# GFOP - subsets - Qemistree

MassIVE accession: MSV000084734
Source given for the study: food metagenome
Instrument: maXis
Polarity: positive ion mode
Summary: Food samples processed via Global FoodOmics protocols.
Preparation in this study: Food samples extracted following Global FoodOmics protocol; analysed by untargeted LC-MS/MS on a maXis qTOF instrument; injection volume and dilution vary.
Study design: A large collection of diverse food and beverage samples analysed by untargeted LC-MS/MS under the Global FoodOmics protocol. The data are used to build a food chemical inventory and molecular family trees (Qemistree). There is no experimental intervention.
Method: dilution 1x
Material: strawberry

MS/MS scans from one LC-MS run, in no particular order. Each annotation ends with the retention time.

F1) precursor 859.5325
283.019	100	C6H13NaO9P+
284.024	6
577.521	19	C37H69O4+
578.525	10
599.502	4
601.524	8
603.537	14	C39H71O4+
604.538	4
859.530	28	C43H81NaO13P+ (precursor)
Interpretation: Likely formula C43H81O13P ([M+Na]+, ion C43H81NaO13P+). Likely class: Glycerophospholipids. Confidence 0.97. Observed at 8.7 min.

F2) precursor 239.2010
79.055	5
81.072	10
91.055	9	C7H7+ loss of C8H20O2
93.070	14	C7H9+ loss of C8H18O2
95.086	19	C7H11+ loss of C8H16O2
105.047	5
105.069	16	C8H9+ loss of C7H18O2
107.086	72	C8H11+ loss of C7H16O2
108.089	6
109.101	12	C8H13+ loss of C7H14O2
119.060	7
119.086	25	C9H11+ loss of C6H16O2
121.101	10	C9H13+ loss of C6H14O2
123.117	19	C9H15+ loss of C6H12O2
133.101	21
135.117	100	C10H15+ loss of C5H12O2
136.120	8
137.132	14	C10H17+ loss of C5H10O2
147.117	14
151.113	6	C10H15O+ loss of C5H12O
161.132	8	C12H17+ loss of C3H10O2
203.181	8
Interpretation: The ion is C15H27O2+. Confidence 1.00. Observed at 4.8 min.

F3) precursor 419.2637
79.056	6
81.069	17	C6H9+
105.070	7	C8H9+
107.086	13	C8H11+
109.102	11	C8H13+
119.089	9
123.043	8
123.119	10
125.098	7
127.115	11
133.100	28
135.117	100	C10H15+
136.120	10
143.106	6
147.119	13
149.133	6	C11H17+
153.127	10	C10H17O+
161.134	16
203.179	47	C15H23+
204.183	8
221.190	34	C15H25O+ loss of C6H14O7
222.196	6
Interpretation: Likely formula C21H38O8 ([M+H]+, ion C21H39O8+). Confidence 0.94. Observed at 4.4 min.

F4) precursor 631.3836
119.087	18
121.101	27	C9H13+
145.100	19
161.133	18	C12H17+
173.133	23	C13H17+
175.148	23	C13H19+
187.147	60
199.148	33	C15H19+
201.165	46	C15H21+
203.145	27
211.148	17	C16H19+
213.163	40
219.176	31
245.152	32
249.147	22
405.314	100	C29H41O+
406.320	31
407.330	39	C29H43O+
423.326	34	C29H43O2+
433.310	31	C30H41O2+ loss of C6H14O7
451.322	36	C30H43O3+ loss of C6H12O6
452.324	23
Interpretation: The ion is C36H55O9+. Confidence 0.97. Observed at 4.5 min.

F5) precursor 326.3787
184.208	2
186.223	23	C12H28N+ loss of C10H20
187.227	3
326.379	100	C22H48N+ (precursor)
Interpretation: [M]+ of C22H48N: Didecyl-dimethylammonium, CCCCCCCCCC[N+](C)(C)CCCCCCCCCC, or an isomer much like it. Likely class: Organonitrogen compounds. Confidence 0.96. Observed at 8.0 min.
Ranked candidates for C22H48N [M]+: Didecyl-dimethylammonium, CCCCCCCCCC[N+](C)(C)CCCCCCCCCC 96%; other 4%

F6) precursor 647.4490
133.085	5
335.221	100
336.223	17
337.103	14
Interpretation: The ion is C36H64NaO8+. Confidence 0.98. Observed at 7.7 min.

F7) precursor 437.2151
185.043	8	C6H10NaO5+
275.162	100	C15H24NaO3+ loss of C6H10O5
276.166	17
309.140	4
437.216	23	C21H34NaO8+ (precursor)
Interpretation: Likely formula C21H34O8 ([M+Na]+, ion C21H34NaO8+). Confidence 0.97. Observed at 4.9 min.

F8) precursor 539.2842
309.048	4
333.080	98	C11H18NaO10+
334.083	13
335.094	100	C11H20NaO10+
336.097	12
539.283	76	C26H44NaO10+ (precursor)
Interpretation: Likely formula C26H44O10 ([M+Na]+, ion C26H44NaO10+). Likely class: Prenol lipids. Confidence 0.99. Observed at 5.7 min.
Ranked candidates for C26H44O10 [M+Na]+: CC1CCC(C(C)(C)OC2OC(COC3OCC(O)C(O)C3O)C(O)C(O)C2O)CC2=C1CCC2C 18%; C=CC(C)(CCC=C(C)CCC=C(C)C)OC1OC(COC2OCC(O)C(O)C2O)C(O)C(O)C1O (in silico) 17%; other 65%

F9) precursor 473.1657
109.028	6	C6H5O2+
127.040	13	C6H7O3+
139.039	9	C7H7O3+
145.049	6	C6H9O4+
155.034	6	C7H7O4+
159.028	10
207.103	4	C12H15O3+
225.113	100	C12H17O4+
226.115	15
Interpretation: The ion is C21H29O12+. Likely class: Organooxygen compounds. Confidence 0.98. Observed at 4.9 min.

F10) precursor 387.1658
139.039	20	C7H7O3+
141.091	7	C8H13O2+
155.034	18	C7H7O4+
165.055	10	C9H9O3+
207.102	7	C12H15O3+ loss of C6H12O6
225.112	100	C12H17O4+ loss of C6H10O5
226.116	12
Interpretation: Likely formula C18H26O9 ([M+H]+, ion C18H27O9+). Confidence 0.98. Observed at 5.1 min.

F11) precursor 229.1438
67.055	12	C5H7+ loss of C7H14O4
79.055	11	C6H7+ loss of C6H14O4
81.070	28	C6H9+ loss of C6H12O4
82.075	4
85.065	10	C5H9O+ loss of C7H12O3
91.054	32	C7H7+ loss of C5H14O4
93.069	12	C7H9+ loss of C5H12O4
95.052	6
105.070	71	C8H9+ loss of C4H12O4
106.073	5
107.085	50	C8H11+ loss of C4H10O4
109.066	23
109.102	87	C8H13+ loss of C4H8O4
110.106	5
119.059	5
123.121	6
131.086	6	C10H11+ loss of C2H10O4
133.101	100	C10H13+ loss of C2H8O4
134.106	11
151.112	71	C10H15O+ loss of C2H6O3
169.126	6
187.136	4
Interpretation: Likely formula C12H20O4 ([M+H]+, ion C12H21O4+). Confidence 0.82. Observed at 5.2 min.

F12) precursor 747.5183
95.085	9	C7H11+
97.102	6	C7H13+
109.100	5
148.999	6	C4H6O4P+
184.073	4
239.236	6
263.236	7	C18H31O+
265.251	5
308.296	27
309.298	11
313.274	20	C19H37O3+
337.273	8	C21H37O3+
339.290	16	C21H39O3+
340.296	4
575.504	100	C37H67O4+ loss of C3H9O6P
576.506	33
577.513	17
601.516	6
603.537	43	C39H71O4+ loss of CH5O6P
604.537	33
605.549	5	C39H73O4+ loss of CH3O6P
745.490	8
Interpretation: Likely formula C40H75O10P ([M+H]+, ion C40H76O10P+). Likely class: Glycerophospholipids. Confidence 0.93. Observed at 8.7 min.

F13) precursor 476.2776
93.071	7
95.085	12	C7H11+
107.086	5	C8H11+
109.103	7
121.102	10	C9H13+
135.116	5
149.135	4
304.264	5	C20H34NO+ loss of C3H9O6P
335.260	100	C21H35O3+ loss of C2H8NO4P
336.262	27
Interpretation: Fragments are those of a lysophosphatidylethanolamine. Mass fits LPE 18:3, C23H42NO7P, as [M+H]+. Observed at 6.4 min.

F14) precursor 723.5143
148.998	8
239.238	13	C16H31O+
313.274	12	C19H37O3+
551.504	100	C35H67O4+ loss of C3H9O6P
552.507	41
553.510	8
597.483	7
601.521	5
Interpretation: Tentative composition C38H76O10P+. Observed at 9.2 min.

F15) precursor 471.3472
107.085	17	C8H11+
119.085	17	C9H11+
121.100	16
135.117	13	C10H15+
145.101	13	C11H13+
147.116	29
159.116	22	C12H15+
161.132	17	C12H17+
173.133	21	C13H17+
175.150	27
177.164	22	C13H21+
184.073	22	C9H12O4+•
187.148	41	C14H19+
189.164	35	C14H21+
201.164	100	C15H21+
202.168	15
203.179	22	C15H23+
205.159	88	C14H21O+
206.161	16
223.170	18
407.332	39	C29H43O+ loss of CH2O2 + H2O
425.341	19	C29H45O2+ loss of CH2O2
Interpretation: The ion is C30H47O4+. Likely class: Prenol lipids. Confidence 1.00. Observed at 6.3 min.
Ranked candidates: euscaphic acid, CC1CCC2(C(=O)O)CCC3(C)C(=CCC4C5(C)CC(O)C(O)C(C)(C)C5CCC43C)C2C1(C)O as [M+H-H2O]+ 30%; Goreishic acid I, CC1=C2C3=CCC4C5(C)CC(O)C(O)C(C)(C)C5CCC4(C)C3(C)CCC2(C(=O)O)CCC1C as [M+H]+ 4%; 3-Oxopomolic acid, CC1CCC2(C(=O)O)CCC3(C)C(=CCC4C5(C)CCC(=O)C(C)(C)C5CCC43C)C2C1(C)O as [M+H]+ 3%; other 63%

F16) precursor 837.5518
239.238	7	C16H31O+
265.253	7	C18H33O+
575.503	24	C37H67O4+
576.507	10
577.520	100	C37H69O4+
578.523	48
579.525	8
Interpretation: Likely formula C43H81O13P ([M+H]+, ion C43H82O13P+). Likely class: Glycerophospholipids. Confidence 0.99. Observed at 8.3 min.

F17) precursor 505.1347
131.048	5
153.018	35	C7H5O4+
171.027	5
257.081	100	C15H13O4+
258.084	16
Interpretation: The ion is C24H25O12+. Likely class: Flavonoids. Confidence 1.00. Observed at 4.9 min.

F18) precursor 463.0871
121.029	8	C7H5O2+
163.039	14	C9H7O3+
271.061	5	C15H11O5+ loss of C6H8O7
287.056	100	C15H11O6+ loss of C6H8O6
288.060	14
Interpretation: The ion is C21H19O12+. Likely class: Flavonoids. Confidence 0.99. Observed at 4.1 min.
Ranked candidates: O=C(O)C1OC(Oc2cc3c(O)cc(O)cc3[o+]c2-c2ccc(O)c(O)c2)C(O)C(O)C1O as [M]+ 10%; O=C(O)C1OC(Oc2cc(O)c3cc(O)c(-c4ccc(O)c(O)c4)[o+]c3c2)C(O)C(O)C1O as [M]+ 5%; Luteolin 7-glucuronide, O=C(O)C1OC(Oc2cc(O)c3c(=O)cc(-c4ccc(O)c(O)c4)oc3c2)C(O)C(O)C1O as [M+H]+ 4%; other 81%

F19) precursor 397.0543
145.026	11	C7H4F3+ from *c1ccccc1C(F)(F)F
170.040	4
173.021	100	C8H4F3O+ from *C(=O)c1ccccc1C(F)(F)F
174.024	10
208.014	45	C8H6ClF3N+ from *CCc1ncc(C(F)(F)F)cc1Cl
209.017	5
210.011	13
397.055	4	C16H12ClF6N2O+ (precursor)
Interpretation: Putatively Fluopyram (C16H11ClF6N2O, [M+H]+): O=C(NCCc1ncc(C(F)(F)F)cc1Cl)c1ccccc1C(F)(F)F Isomers are not excluded. Belongs to Benzenoids > Benzene and substituted derivatives. Observed at 6.4 min.

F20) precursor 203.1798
79.055	8	C6H7+ loss of C9H16
93.071	9
95.086	7	C7H11+ loss of C8H12
105.070	66	C8H9+ loss of C7H14
107.086	12	C8H11+ loss of C7H12
117.070	14	C9H9+ loss of C6H14
118.075	7
119.086	100	C9H11+ loss of C6H12
120.090	10
121.101	8	C9H13+ loss of C6H10
129.070	8
131.087	28
133.101	76	C10H13+ loss of C5H10
145.101	84	C11H13+ loss of C4H10
146.105	12
147.117	69	C11H15+ loss of C4H8
159.117	16	C12H15+ loss of C3H8
160.124	21	C12H16+•
161.132	22	C12H17+ loss of C3H6
173.134	11	C13H17+ loss of C2H6
174.137	8
203.179	24	C15H23+ (precursor)
Interpretation: The ion is C15H23+. Confidence 1.00. Observed at 4.8 min.

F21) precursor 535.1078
269.045	51	C15H9O5+
270.048	7
287.055	100	C15H11O6+
288.059	17
311.055	10	C17H11O6+
Interpretation: Likely formula C24H22O14 ([M+H]+, ion C24H23O14+). Confidence 0.97. Observed at 4.1 min.

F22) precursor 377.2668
209.072	2
261.144	1
261.183	11	C15H26NaO2+ loss of C6H12O2
262.188	2
375.216	1
377.267	100	C21H38NaO4+ (precursor)
Interpretation: The ion is C21H38NaO4+. Confidence 0.92. Observed at 7.1 min.
